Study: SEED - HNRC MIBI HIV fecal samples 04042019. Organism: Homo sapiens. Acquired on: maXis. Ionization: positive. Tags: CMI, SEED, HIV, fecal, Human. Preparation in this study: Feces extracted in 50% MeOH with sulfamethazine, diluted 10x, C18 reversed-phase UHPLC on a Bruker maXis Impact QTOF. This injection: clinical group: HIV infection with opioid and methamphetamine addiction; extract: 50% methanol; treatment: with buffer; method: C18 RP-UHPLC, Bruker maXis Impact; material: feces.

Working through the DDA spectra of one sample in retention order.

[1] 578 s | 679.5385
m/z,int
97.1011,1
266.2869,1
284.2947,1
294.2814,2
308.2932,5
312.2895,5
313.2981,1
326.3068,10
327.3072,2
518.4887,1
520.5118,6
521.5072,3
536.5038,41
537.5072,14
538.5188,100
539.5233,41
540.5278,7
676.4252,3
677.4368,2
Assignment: Lipid PE-Cer 34:0;O3 (C36H75N2O7P, [M+H]+); chains and positions are not fixed.
Assigned peaks: 308.2932 = C20H38NO+; 312.2895 = C19H38NO2+; 326.3068 = C20H40NO2+; 536.5038 = C34H66NO3+; 538.5188 = C34H68NO3+

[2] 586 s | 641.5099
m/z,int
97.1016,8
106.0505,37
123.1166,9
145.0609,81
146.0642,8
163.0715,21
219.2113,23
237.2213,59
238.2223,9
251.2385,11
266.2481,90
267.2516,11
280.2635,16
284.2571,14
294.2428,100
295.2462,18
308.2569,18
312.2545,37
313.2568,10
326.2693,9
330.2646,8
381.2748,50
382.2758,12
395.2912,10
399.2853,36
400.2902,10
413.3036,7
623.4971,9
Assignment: Ion formula C36H69N2O7+; adduct and structure open. Class: Carboxylic acids and derivatives.
Assigned peaks: 97.1016 = C7H13+; 106.0505 = C3H8NO3+; 123.1166 = C9H15+; 145.0609 = C5H9N2O3+; 163.0715 = C5H11N2O4+; 219.2113 = C16H27+; 237.2213 = C16H29O+; 266.2481 = C17H32NO+; 280.2635 = C18H34NO+; 284.2571 = C17H34NO2+; 294.2428 = C18H32NO2+; 308.2569 = C19H34NO2+; 312.2545 = C18H34NO3+; 326.2693 = C19H36NO3+; 330.2646 = C18H36NO4+; 381.2748 = C21H37N2O4+; 395.2912 = C22H39N2O4+; 399.2853 = C21H39N2O5+; 623.4971 = C36H67N2O6+

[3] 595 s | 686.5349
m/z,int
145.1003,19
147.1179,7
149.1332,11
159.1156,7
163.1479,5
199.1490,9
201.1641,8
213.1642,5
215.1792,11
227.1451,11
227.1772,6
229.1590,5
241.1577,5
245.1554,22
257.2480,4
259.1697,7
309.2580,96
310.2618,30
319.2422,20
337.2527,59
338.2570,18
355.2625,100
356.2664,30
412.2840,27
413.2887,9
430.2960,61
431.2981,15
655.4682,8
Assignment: Ion C42H72NO6+, likely [M+H]+ of C42H71NO6; structure open. Class: Steroids and steroid derivatives.
Assigned peaks: 145.1003 = C11H13+; 149.1332 = C11H17+; 163.1479 = C12H19+; 199.1490 = C15H19+; 201.1641 = C15H21+; 213.1642 = C16H21+; 215.1792 = C16H23+; 229.1590 = C16H21O+; 241.1577 = C17H21O+; 257.2480 = C16H33O2+; 259.1697 = C17H23O2+; 309.2580 = C23H33+; 319.2422 = C24H31+; 337.2527 = C24H33O+; 355.2625 = C24H35O2+; 412.2840 = C26H38NO3+; 430.2960 = C26H40NO4+
Chance of each structure for C42H71NO6 [M+H]+: 0.18 CCCCCCCCCCCCCCCC(=O)OC1CCC2(C)C(CCC3C2CC(=O)C2(C)C(C(C)CCC(=O)NCC(=O)O)CCC32)C1 (in silico); 0.82 none of these

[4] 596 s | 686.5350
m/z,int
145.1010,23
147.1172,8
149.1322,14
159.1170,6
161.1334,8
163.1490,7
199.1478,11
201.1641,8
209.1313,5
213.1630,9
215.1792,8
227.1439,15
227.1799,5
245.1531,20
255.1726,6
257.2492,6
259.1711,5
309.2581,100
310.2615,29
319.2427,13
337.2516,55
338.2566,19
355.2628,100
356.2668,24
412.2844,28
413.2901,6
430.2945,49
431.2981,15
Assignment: Ion C42H72NO6+, likely [M+H]+ of C42H71NO6; structure open. Class: Steroids and steroid derivatives.
Assigned peaks: 145.1010 = C11H13+; 147.1172 = C11H15+; 149.1322 = C11H17+; 159.1170 = C12H15+; 161.1334 = C12H17+; 163.1490 = C12H19+; 199.1478 = C15H19+; 201.1641 = C15H21+; 209.1313 = C16H17+; 213.1630 = C16H21+; 215.1792 = C16H23+; 227.1439 = C16H19O+; 227.1799 = C17H23+; 245.1531 = C16H21O2+; 309.2581 = C23H33+; 319.2427 = C24H31+; 337.2516 = C24H33O+; 355.2628 = C24H35O2+; 412.2844 = C26H38NO3+; 430.2945 = C26H40NO4+
Chance of each structure for C42H71NO6 [M+H]+: 0.18 CCCCCCCCCCCCCCCC(=O)OC1CCC2(C)C(CCC3C2CC(=O)C2(C)C(C(C)CCC(=O)NCC(=O)O)CCC32)C1 (in silico); 0.82 none of these

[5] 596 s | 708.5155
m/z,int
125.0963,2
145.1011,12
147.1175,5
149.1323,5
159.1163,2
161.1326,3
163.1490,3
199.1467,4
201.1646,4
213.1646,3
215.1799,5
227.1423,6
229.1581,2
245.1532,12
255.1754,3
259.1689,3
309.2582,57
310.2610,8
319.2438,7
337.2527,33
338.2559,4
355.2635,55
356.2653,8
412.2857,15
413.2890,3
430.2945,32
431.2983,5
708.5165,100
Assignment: Ion C42H71NNaO6+, likely [M+Na]+ of C42H71NO6; structure open. Class: Steroids and steroid derivatives. This ion alone may not settle the call.
Assigned peaks: 125.0963 = C8H13O+; 145.1011 = C11H13+; 147.1175 = C11H15+; 149.1323 = C11H17+; 159.1163 = C12H15+; 161.1326 = C12H17+; 163.1490 = C12H19+; 201.1646 = C15H21+; 213.1646 = C16H21+; 215.1799 = C16H23+; 227.1423 = C16H19O+; 245.1532 = C16H21O2+; 255.1754 = C18H23O+; 259.1689 = C17H23O2+; 309.2582 = C23H33+; 337.2527 = C24H33O+; 355.2635 = C24H35O2+; 412.2857 = C26H38NO3+; 708.5165 = C42H71NNaO6+ (precursor)

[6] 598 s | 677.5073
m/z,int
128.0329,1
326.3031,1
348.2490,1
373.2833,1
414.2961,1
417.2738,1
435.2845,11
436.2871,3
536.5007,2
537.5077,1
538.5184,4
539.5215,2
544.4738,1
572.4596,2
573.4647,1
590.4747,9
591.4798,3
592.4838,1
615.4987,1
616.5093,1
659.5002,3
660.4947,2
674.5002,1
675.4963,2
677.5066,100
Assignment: Ion C37H70N2NaO7+, likely [M+Na]+ of C37H70N2O7; structure open. Class: Carboxylic acids and derivatives.
Assigned peaks: 348.2490 = C19H35NNaO3+; 373.2833 = C21H38N2NaO2+; 414.2961 = C24H41NNaO3+; 417.2738 = C22H38N2NaO4+; 435.2845 = C22H40N2NaO5+; 536.5007 = C32H67NNaO3+; 538.5184 = C34H68NO3+; 544.4738 = C35H62NO3+; 659.5002 = C37H68N2NaO6+; 677.5066 = C37H70N2NaO7+ (precursor)
Chance of each structure for C37H70N2O7 [M+Na]+: 0.48 CC(C)CCCCCCCCCCCC(=O)OC(CCCCCCCCCCCC(C)C)CC(=O)NCC(=O)NC(CO)C(=O)O; 0.07 NAGlySer 15:0/17:0, CCCCCCCCCCCCCCC(=O)OC(CCCCCCCC)CCCCCCCC(=O)NCC(=O)NC(CO)C(=O)O; 0.05 CCCC(C)CCCCCCCCCC(CC(=O)NCC(=O)NC(CO)C(=O)O)OC(=O)CCCCCCCCCCCC(C)C; 0.40 none of these

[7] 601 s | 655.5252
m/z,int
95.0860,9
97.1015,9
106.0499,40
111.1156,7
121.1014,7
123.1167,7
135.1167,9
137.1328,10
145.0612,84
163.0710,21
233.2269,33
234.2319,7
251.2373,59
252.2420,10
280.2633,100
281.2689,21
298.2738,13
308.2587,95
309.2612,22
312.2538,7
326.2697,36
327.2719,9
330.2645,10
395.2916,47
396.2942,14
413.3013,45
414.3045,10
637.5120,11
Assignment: Ion C37H71N2O7+, likely [M+H]+ of C37H70N2O7; structure open. Class: Carboxylic acids and derivatives.
Assigned peaks: 95.0860 = C7H11+; 97.1015 = C7H13+; 106.0499 = C3H8NO3+; 121.1014 = C9H13+; 123.1167 = C9H15+; 135.1167 = C10H15+; 137.1328 = C10H17+; 145.0612 = C5H9N2O3+; 163.0710 = C5H11N2O4+; 233.2269 = C17H29+; 251.2373 = C17H31O+; 280.2633 = C18H34NO+; 298.2738 = C18H36NO2+; 308.2587 = C19H34NO2+; 312.2538 = C18H34NO3+; 326.2697 = C19H36NO3+; 330.2645 = C18H36NO4+; 395.2916 = C22H39N2O4+; 413.3013 = C22H41N2O5+; 637.5120 = C37H69N2O6+
Chance of each structure for C37H70N2O7 [M+H]+: 0.49 CC(C)CCCCCCCCCCCC(=O)OC(CCCCCCCCCCCC(C)C)CC(=O)NCC(=O)NC(CO)C(=O)O; 0.05 NAGlySer 15:0/17:0, CCCCCCCCCCCCCCC(=O)OC(CCCCCCCC)CCCCCCCC(=O)NCC(=O)NC(CO)C(=O)O; 0.46 none of these

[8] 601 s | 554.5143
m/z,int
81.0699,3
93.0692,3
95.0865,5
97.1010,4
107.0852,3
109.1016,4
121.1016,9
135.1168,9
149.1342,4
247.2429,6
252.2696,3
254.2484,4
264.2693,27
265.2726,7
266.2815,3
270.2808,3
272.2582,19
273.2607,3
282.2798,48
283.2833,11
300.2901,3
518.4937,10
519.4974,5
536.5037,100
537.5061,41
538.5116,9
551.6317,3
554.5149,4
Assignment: Ion C34H68NO4+, likely [M+H]+ of C34H67NO4; structure open.
Assigned peaks: 95.0865 = C7H11+; 121.1016 = C9H13+; 135.1168 = C10H15+; 247.2429 = C18H31+; 264.2693 = C18H34N+; 272.2582 = C16H34NO2+; 282.2798 = C18H36NO+; 518.4937 = C34H64NO2+; 536.5037 = C34H66NO3+; 554.5149 = C34H68NO4+ (precursor)

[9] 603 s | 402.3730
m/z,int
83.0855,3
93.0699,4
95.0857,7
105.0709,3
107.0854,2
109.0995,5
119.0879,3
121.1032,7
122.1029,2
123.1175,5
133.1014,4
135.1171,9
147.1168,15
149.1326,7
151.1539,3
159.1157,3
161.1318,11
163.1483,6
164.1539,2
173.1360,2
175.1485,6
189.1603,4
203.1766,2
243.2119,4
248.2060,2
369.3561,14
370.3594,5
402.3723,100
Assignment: Ion formula C27H48NO+; adduct and structure open. Class: Steroids and steroid derivatives.
Assigned peaks: 83.0855 = C6H11+; 93.0699 = C7H9+; 95.0857 = C7H11+; 105.0709 = C8H9+; 107.0854 = C8H11+; 123.1175 = C9H15+; 133.1014 = C10H13+; 135.1171 = C10H15+; 147.1168 = C11H15+; 149.1326 = C11H17+; 161.1318 = C12H17+; 163.1483 = C12H19+; 175.1485 = C13H19+; 243.2119 = C18H27+; 402.3723 = C27H48NO+ (precursor)

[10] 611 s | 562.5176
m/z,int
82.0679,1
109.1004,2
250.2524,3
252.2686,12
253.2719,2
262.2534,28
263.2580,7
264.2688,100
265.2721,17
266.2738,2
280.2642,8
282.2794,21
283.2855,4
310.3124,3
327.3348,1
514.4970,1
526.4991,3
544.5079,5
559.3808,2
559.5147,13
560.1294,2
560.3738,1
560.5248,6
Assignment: Lipid: Cer 18:1;O2/18:2 (C36H67NO3, [M+H]+). Double-bond positions are not determined.
Assigned peaks: 252.2686 = C17H34N+; 262.2534 = C18H32N+; 264.2688 = C18H34N+; 280.2642 = C18H34NO+; 282.2794 = C18H36NO+; 544.5079 = C36H66NO2+

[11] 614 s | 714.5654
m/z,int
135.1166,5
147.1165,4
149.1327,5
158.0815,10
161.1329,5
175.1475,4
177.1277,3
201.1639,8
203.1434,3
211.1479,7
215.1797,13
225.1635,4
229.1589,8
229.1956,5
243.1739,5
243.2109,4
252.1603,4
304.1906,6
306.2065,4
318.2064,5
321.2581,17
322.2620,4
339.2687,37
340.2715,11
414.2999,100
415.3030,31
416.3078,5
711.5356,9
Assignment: Ion C44H76NO6+, likely [M+H]+ of C44H75NO6; structure open. Class: Steroids and steroid derivatives.
Assigned peaks: 135.1166 = C10H15+; 147.1165 = C11H15+; 149.1327 = C11H17+; 158.0815 = C7H12NO3+; 161.1329 = C12H17+; 201.1639 = C15H21+; 211.1479 = C16H19+; 215.1797 = C16H23+; 225.1635 = C17H21+; 229.1589 = C16H21O+; 229.1956 = C17H25+; 243.1739 = C17H23O+; 252.1603 = C14H22NO3+; 304.1906 = C18H26NO3+; 306.2065 = C18H28NO3+; 318.2064 = C19H28NO3+; 321.2581 = C24H33+; 339.2687 = C24H35O+; 414.2999 = C26H40NO3+
Chance of each structure for C44H75NO6 [M+H]+: 0.14 CCCCCCCCC=CCCCCCCCC(=O)OC1CCC2(C)C(CCC3C2CC(O)C2(C)C(C(C)CCC(=O)NCC(=O)O)CCC32)C1 (in silico); 0.86 none of these

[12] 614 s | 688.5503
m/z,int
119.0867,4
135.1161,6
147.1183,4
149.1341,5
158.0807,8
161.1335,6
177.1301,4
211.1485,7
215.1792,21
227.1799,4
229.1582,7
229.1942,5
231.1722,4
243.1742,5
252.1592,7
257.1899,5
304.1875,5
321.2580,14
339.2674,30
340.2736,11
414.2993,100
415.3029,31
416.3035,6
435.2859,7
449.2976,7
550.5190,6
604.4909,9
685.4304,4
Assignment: Ion C42H74NO6+, likely [M+H]+ of C42H73NO6; structure open. Class: Steroids and steroid derivatives.
Assigned peaks: 135.1161 = C10H15+; 158.0807 = C7H12NO3+; 211.1485 = C16H19+; 215.1792 = C16H23+; 229.1582 = C16H21O+; 229.1942 = C17H25+; 243.1742 = C17H23O+; 252.1592 = C14H22NO3+; 257.1899 = C18H25O+; 321.2580 = C24H33+; 339.2674 = C24H35O+; 414.2993 = C26H40NO3+; 550.5190 = C35H68NO3+; 604.4909 = C37H66NO5+
Chance of each structure for C42H73NO6 [M+H]+: 0.45 CCCCCCCCCCCCCCCC(=O)OC1CCC2(C)C(CCC3C2CC(O)C2(C)C(C(C)CCC(=O)NCC(=O)O)CCC32)C1; 0.55 none of these
